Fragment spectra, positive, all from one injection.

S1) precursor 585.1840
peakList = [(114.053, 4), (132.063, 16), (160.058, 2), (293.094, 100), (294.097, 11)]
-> Ion formula C20H33N4O16+; adduct and structure open. Eluted at 84 s.

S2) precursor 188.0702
peakList = [(89.031, 3), (90.039, 2), (91.046, 26), (92.044, 4), (102.062, 4), (103.048, 2), (104.063, 3), (115.053, 100, "C9H7+ (loss of C2H3NO2)"), (116.060, 12), (117.059, 29), (118.061, 43), (119.062, 4), (129.044, 3), (140.054, 3), (142.059, 6), (143.073, 8), (144.074, 8), (146.054, 10), (147.060, 3)]
-> Ion formula C11H10NO2+; adduct and structure open. Eluted at 121 s.

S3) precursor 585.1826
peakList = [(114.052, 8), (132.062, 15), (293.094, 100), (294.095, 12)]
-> Ion formula C20H33N4O16+; adduct and structure open. Eluted at 119 s.

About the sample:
Source: Homo sapiens
Acquired on: micrOTOF-Q II
Study design: Hospitalized patients with moderate or severe COVID-19 were enrolled in a randomized trial of chloroquine plus placebo versus chloroquine plus colchicine. Blood samples were profiled by LC-MS metabolomics to describe the clinical profile and systemic inflammation.
Sample metadata: material: blood; extract: acetonitrile-methanol (1:1); method: reverse phase C18, ESI positive, micrOTOF-Q II; clinical group: COVID-19 (SARS-CoV-2), hospitalized
Data set: Randomized clinical trial for the treatment of moderate to severe cases of the disease caused by the new coronavirus-2019 with chloroquine and placebo versus chloroquine and colchicine
Repository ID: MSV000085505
